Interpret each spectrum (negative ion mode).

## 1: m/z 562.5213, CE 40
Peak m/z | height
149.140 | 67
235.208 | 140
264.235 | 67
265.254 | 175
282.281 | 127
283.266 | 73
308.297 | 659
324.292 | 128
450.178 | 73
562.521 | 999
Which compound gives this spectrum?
Ion formula C36H68NO3-; adduct and structure open. (p = 1.00). Retention 16.3 min.
Peak assignments: 235.208 = C16H27O-; 264.235 = C17H30NO-; 265.254 = C18H33O-; 282.281 = C18H36NO-; 283.266 = C18H35O2-; 308.297 = C20H38NO-; 324.292 = C20H38NO2-; 562.521 = precursor

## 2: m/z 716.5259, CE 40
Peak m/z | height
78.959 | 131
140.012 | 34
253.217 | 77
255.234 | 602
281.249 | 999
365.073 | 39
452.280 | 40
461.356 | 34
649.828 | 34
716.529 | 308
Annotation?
PE 16:0_18:1, C39H76NO8P, [M-H]-; phosphatidylethanolamine by its class-specific fragments. Retention 15.7 min.
Peak assignments: 78.959 = O3P-; 253.217 = C16H29O2-; 255.234 = C16H31O2-; 281.249 = C18H33O2-; 452.280 = C21H43NO7P-; 716.529 = precursor

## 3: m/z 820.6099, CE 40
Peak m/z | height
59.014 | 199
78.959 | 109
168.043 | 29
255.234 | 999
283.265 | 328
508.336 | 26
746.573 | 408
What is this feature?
Head-group and chain ions give phosphatidylcholine: PC 16:0_18:0, C42H84NO8P, [M+CH3COO]-. Branching and the place of the chain on the backbone are not determined. Retention 15.9 min.
Peak assignments: 59.014 = C2H3O2-; 78.959 = O3P-; 255.234 = C16H31O2-; 283.265 = C18H35O2-; 746.573 = C41H81NO8P- (loss of C3H6O2)

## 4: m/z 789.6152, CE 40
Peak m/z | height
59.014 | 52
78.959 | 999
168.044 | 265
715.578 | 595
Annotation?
Lipid SM 36:1;O2 (C41H83N2O6P, [M+CH3COO]-); chains and positions are not fixed. (p = 1.00). Retention 15.9 min.
Peak assignments: 59.014 = C2H3O2-; 78.959 = O3P-; 168.044 = C4H11NO4P-; 715.578 = C40H80N2O6P- (loss of C3H6O2)

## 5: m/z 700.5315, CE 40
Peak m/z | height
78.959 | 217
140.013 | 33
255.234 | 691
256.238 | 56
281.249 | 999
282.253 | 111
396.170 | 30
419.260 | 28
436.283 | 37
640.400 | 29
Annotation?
C39H75NO7P-; most likely C39H76NO7P as [M-H]-. No structure assigned. (p = 0.97). Retention 16.4 min.
Peak assignments: 78.959 = O3P-; 255.234 = C16H31O2-; 281.249 = C18H33O2-

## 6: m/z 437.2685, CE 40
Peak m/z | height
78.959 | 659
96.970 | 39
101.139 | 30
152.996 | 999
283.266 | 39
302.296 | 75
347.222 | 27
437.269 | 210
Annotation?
Ion formula C21H42O7P-; adduct and structure open. Class: Glycerophospholipids. Possibly formed in the source. (p = 1.00). Retention 15.3 min.
Peak assignments: 78.959 = O3P-; 152.996 = C3H6O5P-; 437.269 = precursor

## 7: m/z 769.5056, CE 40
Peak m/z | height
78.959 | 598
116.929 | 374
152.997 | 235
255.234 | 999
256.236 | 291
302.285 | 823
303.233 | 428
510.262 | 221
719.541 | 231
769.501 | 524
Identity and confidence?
Fragments are those of a phosphatidylglycerol (or its isomer BMP). Mass fits PG 16:0_20:4, C42H75O10P, as [M-H]-. Retention 16.0 min.
Peak assignments: 78.959 = O3P-; 152.997 = C3H6O5P-; 255.234 = C16H31O2-; 303.233 = C20H31O2-; 769.501 = precursor

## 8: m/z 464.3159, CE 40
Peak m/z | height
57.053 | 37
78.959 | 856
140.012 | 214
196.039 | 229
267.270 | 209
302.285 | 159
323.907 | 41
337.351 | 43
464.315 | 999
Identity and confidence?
Ion formula C23H47NO6P-; adduct and structure open. Class: Glycerophospholipids. (p = 1.00). Retention 15.4 min.
Peak assignments: 78.959 = O3P-; 140.012 = C2H7NO4P-; 196.039 = C5H11NO5P-; 267.270 = C18H35O-; 464.315 = precursor

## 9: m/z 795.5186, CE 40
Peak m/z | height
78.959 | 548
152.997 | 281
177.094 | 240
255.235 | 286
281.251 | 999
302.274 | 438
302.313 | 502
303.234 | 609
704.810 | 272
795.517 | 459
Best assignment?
Head-group and chain ions give phosphatidylglycerol (or its isomer BMP): PG 18:1_20:4, C44H77O10P, [M-H]-. Double-bond positions are not determined. Retention 16.5 min.
Peak assignments: 78.959 = O3P-; 152.997 = C3H6O5P-; 303.234 = C20H31O2-; 795.517 = precursor

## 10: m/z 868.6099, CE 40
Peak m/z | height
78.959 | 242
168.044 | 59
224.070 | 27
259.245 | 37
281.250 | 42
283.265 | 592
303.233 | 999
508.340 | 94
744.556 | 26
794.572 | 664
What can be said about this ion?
Level 3: PC 18:0_20:4 | C46H84NO8P | [M+CH3COO]-. Retention 16.3 min.
Peak assignments: 78.959 = O3P-; 168.044 = C4H11NO4P-; 281.250 = C18H33O2-; 283.265 = C18H35O2-; 303.233 = C20H31O2-; 794.572 = C45H81NO8P- (loss of C3H6O2)

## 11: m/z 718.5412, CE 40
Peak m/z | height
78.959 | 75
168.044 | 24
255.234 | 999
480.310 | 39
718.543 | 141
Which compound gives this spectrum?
Ion formula C39H77NO8P-; adduct and structure open. (p = 1.00). Retention 16.0 min.
Peak assignments: 78.959 = O3P-; 255.234 = C16H31O2-; 718.543 = precursor

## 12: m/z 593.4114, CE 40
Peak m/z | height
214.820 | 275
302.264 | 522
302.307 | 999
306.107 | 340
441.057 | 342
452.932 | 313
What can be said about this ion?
Unknown. Retention 15.4 min.

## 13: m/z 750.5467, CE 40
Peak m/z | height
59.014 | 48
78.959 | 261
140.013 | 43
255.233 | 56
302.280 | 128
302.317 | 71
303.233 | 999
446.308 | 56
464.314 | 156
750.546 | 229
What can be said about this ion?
C43H77NO7P-; most likely C43H78NO7P as [M-H]-. No structure assigned. Class: Glycerophospholipids. (p = 0.96). Retention 16.5 min.
Peak assignments: 59.014 = C2H3O2-; 78.959 = O3P-; 140.013 = C2H7NO4P-; 255.233 = C16H31O2-; 303.233 = C20H31O2-; 750.546 = precursor

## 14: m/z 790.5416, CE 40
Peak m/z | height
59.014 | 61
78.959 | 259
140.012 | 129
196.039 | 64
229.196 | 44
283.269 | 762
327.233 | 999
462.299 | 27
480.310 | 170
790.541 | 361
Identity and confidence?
C45H77NO8P-; most likely C45H78NO8P as [M-H]-. No structure assigned. (p = 1.00). Retention 15.5 min.
Peak assignments: 59.014 = C2H3O2-; 78.959 = O3P-; 140.012 = C2H7NO4P-; 196.039 = C5H11NO5P-; 229.196 = C17H25-; 327.233 = C22H31O2-; 480.310 = C23H47NO7P-; 790.541 = precursor

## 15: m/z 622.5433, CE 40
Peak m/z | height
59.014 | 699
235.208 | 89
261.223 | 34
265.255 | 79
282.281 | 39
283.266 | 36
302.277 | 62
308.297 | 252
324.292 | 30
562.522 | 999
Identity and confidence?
Ion formula C38H72NO5-; adduct and structure open. (p = 1.00). Retention 16.4 min.
Peak assignments: 59.014 = C2H3O2-; 235.208 = C16H27O-; 265.255 = C18H33O-; 308.297 = C20H38NO-; 562.522 = C36H68NO3- (loss of C2H4O2)

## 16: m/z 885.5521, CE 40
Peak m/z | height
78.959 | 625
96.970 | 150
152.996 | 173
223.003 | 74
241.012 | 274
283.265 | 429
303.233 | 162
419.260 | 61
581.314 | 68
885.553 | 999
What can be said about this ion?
Level 3: PI 18:0_20:4 | C47H83O13P | [M-H]-. Chain lengths come from the fragments; sn-positions and double-bond positions are open. Retention 15.5 min.
Peak assignments: 78.959 = O3P-; 96.970 = H2O4P-; 152.996 = C3H6O5P-; 241.012 = C6H10O8P-; 283.265 = C18H35O2-; 303.233 = C20H31O2-; 419.260 = C28H35O3-; 885.553 = precursor

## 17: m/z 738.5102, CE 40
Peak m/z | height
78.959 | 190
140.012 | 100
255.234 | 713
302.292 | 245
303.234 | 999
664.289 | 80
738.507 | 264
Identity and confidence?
phosphatidylethanolamine; PE 16:0_20:4; C41H74NO8P; [M-H]-. Double-bond positions are not determined. Retention 16.3 min.
Peak assignments: 78.959 = O3P-; 140.012 = C2H7NO4P-; 255.234 = C16H31O2-; 303.234 = C20H31O2-; 738.507 = precursor

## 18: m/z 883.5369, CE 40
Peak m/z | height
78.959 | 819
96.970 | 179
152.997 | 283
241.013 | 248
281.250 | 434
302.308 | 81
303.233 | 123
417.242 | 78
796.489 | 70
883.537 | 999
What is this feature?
Head-group and chain ions give phosphatidylinositol: PI 18:1_20:4, C47H81O13P, [M-H]-. Double-bond positions are not determined. Retention 16.4 min.
Peak assignments: 78.959 = O3P-; 96.970 = H2O4P-; 152.997 = C3H6O5P-; 241.013 = C6H10O8P-; 281.250 = C18H33O2-; 417.242 = C21H38O6P-; 883.537 = precursor

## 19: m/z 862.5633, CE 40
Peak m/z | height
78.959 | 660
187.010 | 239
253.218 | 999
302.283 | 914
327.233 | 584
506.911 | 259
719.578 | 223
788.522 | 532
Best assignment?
Level 3: PC 16:1_22:6 | C46H78NO8P | [M+CH3COO]-. Retention 15.6 min.
Peak assignments: 78.959 = O3P-; 253.218 = C16H29O2-

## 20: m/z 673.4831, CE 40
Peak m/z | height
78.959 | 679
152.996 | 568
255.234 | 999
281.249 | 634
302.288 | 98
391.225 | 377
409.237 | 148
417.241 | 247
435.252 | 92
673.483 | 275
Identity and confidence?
PA 16:0_18:1, C37H71O8P, [M-H]-; phosphatidic acid by its class-specific fragments. Double-bond positions are not determined. Retention 16.2 min.
Peak assignments: 78.959 = O3P-; 152.996 = C3H6O5P-; 255.234 = C16H31O2-; 281.249 = C18H33O2-; 409.237 = C19H38O7P-; 417.241 = C21H38O6P-; 435.252 = C21H40O7P-; 673.483 = precursor

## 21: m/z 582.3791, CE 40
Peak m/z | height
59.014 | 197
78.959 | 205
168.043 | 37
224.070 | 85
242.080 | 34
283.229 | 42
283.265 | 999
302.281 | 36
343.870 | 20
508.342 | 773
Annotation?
Lipid LPC 18:0 (C26H54NO7P, [M+CH3COO]-), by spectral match. Branching and the place of the chain on the backbone are not determined. Retention 15.3 min.
Peak assignments: 78.959 = O3P-; 168.043 = C4H11NO4P-; 224.070 = C7H15NO5P-; 242.080 = C7H17NO6P-; 283.265 = C18H35O2-; 508.342 = C25H51NO7P- (loss of C3H6O2)

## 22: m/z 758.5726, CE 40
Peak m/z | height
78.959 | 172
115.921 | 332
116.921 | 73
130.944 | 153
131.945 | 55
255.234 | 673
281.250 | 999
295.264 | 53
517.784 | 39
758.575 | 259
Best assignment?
C42H81NO8P-; most likely C42H82NO8P as [M-H]-. No structure assigned. (p = 0.97). Retention 16.1 min.
Peak assignments: 78.959 = O3P-; 255.234 = C16H31O2-; 281.250 = C18H33O2-; 295.264 = C19H35O2-; 758.575 = precursor

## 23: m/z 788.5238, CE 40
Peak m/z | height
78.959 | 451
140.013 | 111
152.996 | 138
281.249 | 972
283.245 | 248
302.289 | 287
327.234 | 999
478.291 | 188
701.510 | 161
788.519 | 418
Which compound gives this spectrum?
[M-H]- of PE 18:1_22:6, C45H76NO8P (rule-based lipid annotation). Double-bond positions are not determined. Retention 16.4 min.
Peak assignments: 78.959 = O3P-; 140.013 = C2H7NO4P-; 152.996 = C3H6O5P-; 281.249 = C18H33O2-; 327.234 = C22H31O2-; 788.519 = precursor

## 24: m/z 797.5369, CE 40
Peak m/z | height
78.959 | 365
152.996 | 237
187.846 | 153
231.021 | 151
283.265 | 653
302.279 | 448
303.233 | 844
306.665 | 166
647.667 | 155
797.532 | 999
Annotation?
Level 3: PG 18:0_20:4 | C44H79O10P | [M-H]-. Retention 15.8 min.
Peak assignments: 78.959 = O3P-; 152.996 = C3H6O5P-; 231.021 = C12H8O3P-; 283.265 = C18H35O2-; 303.233 = C20H31O2-; 797.532 = precursor

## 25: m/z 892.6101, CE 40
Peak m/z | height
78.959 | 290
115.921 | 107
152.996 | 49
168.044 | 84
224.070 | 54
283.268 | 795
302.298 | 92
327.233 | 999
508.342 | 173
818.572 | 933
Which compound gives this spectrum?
C50H87NO10P-; most likely C48H84NO8P as [M+CH3COO]-. No structure assigned. (p = 0.95). Retention 16.0 min.
Peak assignments: 78.959 = O3P-; 152.996 = C3H6O5P-; 168.044 = C4H11NO4P-; 224.070 = C7H15NO5P-; 327.233 = C22H31O2-; 508.342 = C25H51NO7P-; 818.572 = C47H81NO8P- (loss of C3H6O2)

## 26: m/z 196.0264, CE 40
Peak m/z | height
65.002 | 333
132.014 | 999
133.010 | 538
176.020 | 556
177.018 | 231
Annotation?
Not annotated. Retention 16.5 min.

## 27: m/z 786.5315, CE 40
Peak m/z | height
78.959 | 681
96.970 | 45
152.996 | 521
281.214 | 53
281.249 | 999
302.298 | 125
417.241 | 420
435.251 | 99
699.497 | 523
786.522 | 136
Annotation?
Head-group and chain ions give phosphatidylserine: PS 18:1_18:1, C42H78NO10P, [M-H]-. Chain lengths come from the fragments; sn-positions and double-bond positions are open. Retention 15.9 min.
Peak assignments: 78.959 = O3P-; 96.970 = H2O4P-; 152.996 = C3H6O5P-; 281.214 = C17H29O3-; 281.249 = C18H33O2-; 786.522 = precursor

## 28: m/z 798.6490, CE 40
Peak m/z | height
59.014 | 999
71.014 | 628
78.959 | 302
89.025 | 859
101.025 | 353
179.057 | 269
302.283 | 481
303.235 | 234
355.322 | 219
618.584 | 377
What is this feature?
Lipid HexCer 40:1;O3 (C46H89NO9, [M-H]-); chains and positions are not fixed. (p = 0.92). Retention 15.9 min.
Peak assignments: 59.014 = C2H3O2-; 71.014 = C3H3O2-; 89.025 = C3H5O3-; 101.025 = C4H5O3-; 179.057 = C6H11O6-; 303.235 = C20H31O2-; 618.584 = C40H76NO3-

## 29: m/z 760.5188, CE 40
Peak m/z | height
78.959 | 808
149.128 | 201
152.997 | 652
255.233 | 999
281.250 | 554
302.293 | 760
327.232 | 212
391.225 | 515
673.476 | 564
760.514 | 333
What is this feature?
C40H75NO10P-; most likely C40H76NO10P as [M-H]-. No structure assigned. Class: Glycerophospholipids. (p = 0.97). Retention 15.4 min.
Peak assignments: 78.959 = O3P-; 152.997 = C3H6O5P-; 255.233 = C16H31O2-; 281.250 = C18H33O2-; 327.232 = C15H36O5P-; 760.514 = precursor

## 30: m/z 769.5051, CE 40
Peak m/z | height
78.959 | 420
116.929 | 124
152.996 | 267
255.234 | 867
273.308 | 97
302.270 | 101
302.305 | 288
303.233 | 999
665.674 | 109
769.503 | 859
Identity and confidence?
[M-H]- of PG 16:0_20:4, C42H75O10P (rule-based lipid annotation). Retention 16.4 min.
Peak assignments: 78.959 = O3P-; 152.996 = C3H6O5P-; 255.234 = C16H31O2-; 303.233 = C20H31O2-; 769.503 = precursor

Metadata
Species: Mus musculus
MS platform: Thermo Q Exactive HF hybrid Orbitrap
Genotype: wild type
Material: anterior cingulate cortex
Strain: FVB129 (wild-type control for FMR1)
Run details: treatment: WT; sample source: Anterior Cingulate Cortex
Title: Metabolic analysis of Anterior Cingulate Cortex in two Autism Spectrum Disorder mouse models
